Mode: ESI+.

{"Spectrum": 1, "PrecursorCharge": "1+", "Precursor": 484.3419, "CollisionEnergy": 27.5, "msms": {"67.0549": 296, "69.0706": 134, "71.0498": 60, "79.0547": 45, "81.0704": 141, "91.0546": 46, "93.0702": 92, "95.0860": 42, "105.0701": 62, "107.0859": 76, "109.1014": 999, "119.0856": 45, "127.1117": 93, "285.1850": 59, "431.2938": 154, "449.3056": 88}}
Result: C30H46NO4+; most likely C30H42O4 as [M+NH4]+. No structure assigned. Confidence 0.96.

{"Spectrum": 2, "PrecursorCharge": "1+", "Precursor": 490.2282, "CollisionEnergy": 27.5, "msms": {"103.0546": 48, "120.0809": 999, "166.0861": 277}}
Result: Precursor ion composition C22H36NO11+; no structure assigned.

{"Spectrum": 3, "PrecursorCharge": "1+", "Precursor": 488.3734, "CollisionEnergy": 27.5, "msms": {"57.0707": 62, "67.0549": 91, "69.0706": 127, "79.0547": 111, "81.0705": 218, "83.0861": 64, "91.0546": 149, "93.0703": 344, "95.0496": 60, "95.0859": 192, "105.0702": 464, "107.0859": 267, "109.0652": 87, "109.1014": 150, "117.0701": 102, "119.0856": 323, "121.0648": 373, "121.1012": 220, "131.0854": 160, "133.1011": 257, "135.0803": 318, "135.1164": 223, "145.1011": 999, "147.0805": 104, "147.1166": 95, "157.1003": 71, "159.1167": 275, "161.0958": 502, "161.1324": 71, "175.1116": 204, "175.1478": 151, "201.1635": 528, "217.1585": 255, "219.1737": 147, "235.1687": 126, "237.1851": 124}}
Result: The ion is C30H50NO4+. Likely class: Prenol lipids. Confidence 1.00.

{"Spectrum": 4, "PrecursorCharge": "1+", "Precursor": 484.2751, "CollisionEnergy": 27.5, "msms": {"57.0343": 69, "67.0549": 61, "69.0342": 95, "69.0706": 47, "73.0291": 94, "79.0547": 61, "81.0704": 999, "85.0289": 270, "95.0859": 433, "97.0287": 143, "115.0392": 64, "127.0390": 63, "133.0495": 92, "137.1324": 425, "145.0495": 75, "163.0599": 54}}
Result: C21H42NO11+; most likely C21H38O11 as [M+NH4]+. No structure assigned. Confidence 0.98.

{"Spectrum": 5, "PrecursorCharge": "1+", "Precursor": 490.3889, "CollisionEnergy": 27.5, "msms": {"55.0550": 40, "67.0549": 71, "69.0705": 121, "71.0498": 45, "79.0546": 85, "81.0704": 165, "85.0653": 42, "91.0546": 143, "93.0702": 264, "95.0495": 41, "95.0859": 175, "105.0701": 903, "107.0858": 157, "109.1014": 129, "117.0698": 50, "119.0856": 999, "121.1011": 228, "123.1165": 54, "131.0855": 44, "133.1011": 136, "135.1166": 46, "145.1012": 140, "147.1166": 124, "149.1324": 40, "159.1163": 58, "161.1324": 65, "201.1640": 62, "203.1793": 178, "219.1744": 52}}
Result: Fragment formulas: 119.0856 C9H11+, 105.0701 C8H9+. C30H52NO4+; most likely C30H48O4 as [M+NH4]+. No structure assigned. Likely class: Prenol lipids. Confidence 0.97.

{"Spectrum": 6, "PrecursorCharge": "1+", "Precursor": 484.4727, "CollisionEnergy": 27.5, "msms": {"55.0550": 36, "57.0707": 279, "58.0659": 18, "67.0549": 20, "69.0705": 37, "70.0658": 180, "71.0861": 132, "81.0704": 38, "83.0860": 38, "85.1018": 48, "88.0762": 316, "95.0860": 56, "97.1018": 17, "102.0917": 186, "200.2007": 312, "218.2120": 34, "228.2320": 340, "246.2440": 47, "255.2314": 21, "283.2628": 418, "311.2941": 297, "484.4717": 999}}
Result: The ion is C30H62NO3+. Confidence 0.97.

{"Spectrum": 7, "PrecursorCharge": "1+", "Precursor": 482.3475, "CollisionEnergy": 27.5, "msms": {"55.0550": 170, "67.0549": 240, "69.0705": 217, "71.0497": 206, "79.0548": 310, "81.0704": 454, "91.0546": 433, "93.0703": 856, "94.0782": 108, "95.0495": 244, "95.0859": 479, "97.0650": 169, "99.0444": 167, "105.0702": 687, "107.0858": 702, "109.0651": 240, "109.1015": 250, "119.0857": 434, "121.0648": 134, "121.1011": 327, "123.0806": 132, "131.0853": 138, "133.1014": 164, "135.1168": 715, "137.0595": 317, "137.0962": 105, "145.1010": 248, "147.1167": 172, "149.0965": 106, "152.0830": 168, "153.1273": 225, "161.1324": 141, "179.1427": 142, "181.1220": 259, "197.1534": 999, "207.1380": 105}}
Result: Assigned ions: 197.1534 C12H21O2+, 135.1168 C10H15+, 93.0703 C7H9+. Best formula C27H44O6 as [M+NH4]+; not identified further.

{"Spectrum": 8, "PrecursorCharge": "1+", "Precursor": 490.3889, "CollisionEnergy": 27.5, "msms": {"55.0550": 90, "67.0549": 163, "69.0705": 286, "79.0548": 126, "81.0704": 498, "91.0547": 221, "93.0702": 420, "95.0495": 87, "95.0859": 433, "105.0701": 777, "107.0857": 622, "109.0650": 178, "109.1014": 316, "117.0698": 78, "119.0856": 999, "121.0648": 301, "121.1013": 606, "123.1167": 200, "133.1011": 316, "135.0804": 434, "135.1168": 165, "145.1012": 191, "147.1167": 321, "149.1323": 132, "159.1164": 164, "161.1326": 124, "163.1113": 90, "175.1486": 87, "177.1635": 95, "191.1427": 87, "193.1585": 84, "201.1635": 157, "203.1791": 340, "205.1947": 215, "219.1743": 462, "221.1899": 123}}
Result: C30H52NO4+; most likely C30H48O4 as [M+NH4]+. No structure assigned. Likely class: Prenol lipids. Confidence 0.96.

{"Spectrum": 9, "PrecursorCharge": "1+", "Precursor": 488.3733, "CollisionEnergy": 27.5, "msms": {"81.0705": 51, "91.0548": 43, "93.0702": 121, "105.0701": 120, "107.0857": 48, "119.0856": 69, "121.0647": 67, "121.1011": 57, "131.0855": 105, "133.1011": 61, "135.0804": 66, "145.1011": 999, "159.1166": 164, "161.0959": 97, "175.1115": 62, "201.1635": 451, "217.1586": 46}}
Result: The ion is C30H50NO4+. Likely class: Prenol lipids. Confidence 1.00.

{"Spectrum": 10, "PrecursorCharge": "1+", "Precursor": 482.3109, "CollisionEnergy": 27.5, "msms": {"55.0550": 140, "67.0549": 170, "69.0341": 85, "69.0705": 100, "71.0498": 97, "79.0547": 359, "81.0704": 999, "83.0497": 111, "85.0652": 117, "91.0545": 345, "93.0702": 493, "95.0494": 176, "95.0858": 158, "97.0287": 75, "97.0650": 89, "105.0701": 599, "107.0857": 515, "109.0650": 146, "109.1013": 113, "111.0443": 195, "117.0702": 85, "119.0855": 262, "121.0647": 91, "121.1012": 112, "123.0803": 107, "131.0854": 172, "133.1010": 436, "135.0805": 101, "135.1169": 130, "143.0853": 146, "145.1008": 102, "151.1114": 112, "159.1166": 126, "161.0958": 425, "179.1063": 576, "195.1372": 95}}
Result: C26H44NO7+; most likely C26H40O7 as [M+NH4]+. No structure assigned. Confidence 0.87.

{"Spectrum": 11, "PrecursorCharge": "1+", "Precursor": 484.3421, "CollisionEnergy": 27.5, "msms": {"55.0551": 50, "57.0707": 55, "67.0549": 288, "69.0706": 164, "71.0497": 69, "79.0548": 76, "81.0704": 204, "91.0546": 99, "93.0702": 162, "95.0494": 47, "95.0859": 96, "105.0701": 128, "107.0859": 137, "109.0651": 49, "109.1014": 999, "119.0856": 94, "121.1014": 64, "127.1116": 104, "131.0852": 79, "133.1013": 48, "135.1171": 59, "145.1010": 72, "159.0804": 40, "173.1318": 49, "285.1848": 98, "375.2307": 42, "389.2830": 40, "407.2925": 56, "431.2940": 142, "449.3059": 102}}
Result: C30H46NO4+; most likely C30H42O4 as [M+NH4]+. No structure assigned. Confidence 0.96.

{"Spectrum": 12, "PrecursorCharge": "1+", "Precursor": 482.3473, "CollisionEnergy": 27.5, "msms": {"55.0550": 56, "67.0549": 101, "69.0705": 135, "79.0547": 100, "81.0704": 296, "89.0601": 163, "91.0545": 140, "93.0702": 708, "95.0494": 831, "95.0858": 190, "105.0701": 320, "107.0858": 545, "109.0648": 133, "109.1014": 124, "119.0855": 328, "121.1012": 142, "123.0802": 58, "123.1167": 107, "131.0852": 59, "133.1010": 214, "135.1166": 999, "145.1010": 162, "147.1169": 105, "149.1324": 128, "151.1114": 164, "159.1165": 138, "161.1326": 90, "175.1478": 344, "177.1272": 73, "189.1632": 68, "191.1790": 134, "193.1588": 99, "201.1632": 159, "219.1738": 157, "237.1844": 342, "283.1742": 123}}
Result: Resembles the [M+NH4]+ spectrum of alisol A 24-acetate (CC(=O)OC(C(O)CC(C)C1=C2CC(O)C3C4(C)CCC(=O)C(C)(C)C4CCC3(C)C2(C)CC1)C(C)(C)O, m/z 550.4102); the precursor differs by -C5H8. 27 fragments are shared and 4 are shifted. Likely C27H44O6, observed as [M+NH4]+. The scaffold is a hypothesis. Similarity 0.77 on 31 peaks.

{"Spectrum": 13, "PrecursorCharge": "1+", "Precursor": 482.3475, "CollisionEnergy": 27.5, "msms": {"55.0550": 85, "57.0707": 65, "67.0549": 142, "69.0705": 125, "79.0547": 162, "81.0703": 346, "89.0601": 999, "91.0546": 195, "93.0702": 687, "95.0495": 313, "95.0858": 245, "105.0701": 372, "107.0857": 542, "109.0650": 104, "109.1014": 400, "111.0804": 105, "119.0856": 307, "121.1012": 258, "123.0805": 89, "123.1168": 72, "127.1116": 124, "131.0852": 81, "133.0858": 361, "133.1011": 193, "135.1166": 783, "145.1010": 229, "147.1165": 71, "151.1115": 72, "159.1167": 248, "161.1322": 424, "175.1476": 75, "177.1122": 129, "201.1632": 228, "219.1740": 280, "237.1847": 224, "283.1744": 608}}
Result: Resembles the [M+NH4]+ spectrum of [(2E,6Z,10Z)-7,11-bis(acetyloxymethyl)-3,15-dimethylhexadeca-2,6,10,14-tetraenyl] acetate (CC(=O)OCC=C(C)CCC=C(CCC=C(CCC=C(C)C)COC(C)=O)COC(C)=O, m/z 466.3163); the precursor differs by +CH4. (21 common, 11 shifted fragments) Likely C27H44O6, observed as [M+NH4]+. The formula is firmer than the structure. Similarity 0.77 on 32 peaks.

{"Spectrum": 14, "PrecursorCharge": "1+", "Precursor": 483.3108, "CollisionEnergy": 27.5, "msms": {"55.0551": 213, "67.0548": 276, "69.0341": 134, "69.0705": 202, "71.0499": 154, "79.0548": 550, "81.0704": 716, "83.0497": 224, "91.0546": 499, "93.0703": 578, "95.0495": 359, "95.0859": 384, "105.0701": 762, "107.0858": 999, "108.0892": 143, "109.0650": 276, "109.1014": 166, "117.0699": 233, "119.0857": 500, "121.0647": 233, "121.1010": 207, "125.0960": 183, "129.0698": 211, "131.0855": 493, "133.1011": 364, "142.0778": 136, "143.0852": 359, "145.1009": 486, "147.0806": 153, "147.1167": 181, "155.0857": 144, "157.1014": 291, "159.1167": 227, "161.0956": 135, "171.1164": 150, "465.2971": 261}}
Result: Fragments: 119.0857 C9H11+, 107.0858 C8H11+, 105.0701 C8H9+, 93.0703 C7H9+, 81.0704 C6H9+, 79.0548 C6H7+. Precursor ion composition C30H43O5+; no structure assigned.

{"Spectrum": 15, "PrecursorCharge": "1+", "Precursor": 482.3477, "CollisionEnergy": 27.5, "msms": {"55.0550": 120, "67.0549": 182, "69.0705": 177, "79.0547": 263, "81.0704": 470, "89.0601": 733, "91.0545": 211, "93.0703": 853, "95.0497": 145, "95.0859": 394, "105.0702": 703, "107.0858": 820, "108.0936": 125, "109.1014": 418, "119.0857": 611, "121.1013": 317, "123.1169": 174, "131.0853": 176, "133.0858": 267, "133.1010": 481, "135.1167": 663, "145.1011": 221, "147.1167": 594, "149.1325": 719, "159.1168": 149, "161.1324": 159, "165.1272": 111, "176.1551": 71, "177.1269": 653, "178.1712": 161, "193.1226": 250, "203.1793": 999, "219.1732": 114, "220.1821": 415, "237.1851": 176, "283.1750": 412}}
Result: Fragments: 203.1793 C15H23+, 149.1325 C11H17+, 107.0858 C8H11+, 93.0703 C7H9+. C27H48NO6+; most likely C27H44O6 as [M+NH4]+. No structure assigned. Confidence 0.87.

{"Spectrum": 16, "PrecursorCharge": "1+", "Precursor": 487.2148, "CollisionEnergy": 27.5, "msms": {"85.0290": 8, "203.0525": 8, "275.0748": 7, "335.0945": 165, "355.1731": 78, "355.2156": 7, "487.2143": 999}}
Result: Fragments: 355.1731 C16H28NaO7+, 335.0945 C11H20NaO10+, 275.0748 C9H16NaO8+, 203.0525 C6H12NaO6+, 85.0290 C4H5O2+. C21H36NaO11+; most likely C21H36O11 as [M+Na]+. No structure assigned. Confidence 0.98.

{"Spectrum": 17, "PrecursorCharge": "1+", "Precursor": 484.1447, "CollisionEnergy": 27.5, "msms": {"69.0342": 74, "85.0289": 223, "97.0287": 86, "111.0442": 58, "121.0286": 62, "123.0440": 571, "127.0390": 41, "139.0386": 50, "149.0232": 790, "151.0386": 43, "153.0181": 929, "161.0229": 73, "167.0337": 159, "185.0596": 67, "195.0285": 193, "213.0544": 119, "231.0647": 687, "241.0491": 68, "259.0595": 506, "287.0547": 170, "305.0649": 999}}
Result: C21H22O12, [M+NH4]+, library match (level 2). SMILES O=C1c2c(O)cc(O)cc2OC(c2ccc(O)c(OC3OC(CO)C(O)C(O)C3O)c2)C1O The spectrum does not separate it from O=C1C(O)c2c(O)cc(O)cc2OC1c1ccc(O)c(OC2OC(CO)C(O)C(O)C2O)c1. Belongs to Phenylpropanoids and polyketides / Flavonoids.

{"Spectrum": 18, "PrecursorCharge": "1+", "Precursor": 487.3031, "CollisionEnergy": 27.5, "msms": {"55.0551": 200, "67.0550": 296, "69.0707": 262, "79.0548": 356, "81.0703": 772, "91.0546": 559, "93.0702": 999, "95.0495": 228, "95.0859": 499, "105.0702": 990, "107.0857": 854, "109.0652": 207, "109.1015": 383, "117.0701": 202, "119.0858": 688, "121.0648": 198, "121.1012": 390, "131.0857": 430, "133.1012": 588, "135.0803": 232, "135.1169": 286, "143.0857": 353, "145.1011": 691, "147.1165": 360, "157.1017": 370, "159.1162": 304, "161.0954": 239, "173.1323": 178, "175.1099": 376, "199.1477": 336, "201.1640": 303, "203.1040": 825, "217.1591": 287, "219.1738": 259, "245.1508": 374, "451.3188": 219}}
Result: The ion is C29H43O6+. Confidence 0.98.

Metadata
Species named by the depositors: Illicium henryi
MS platform: Q Exactive
Project: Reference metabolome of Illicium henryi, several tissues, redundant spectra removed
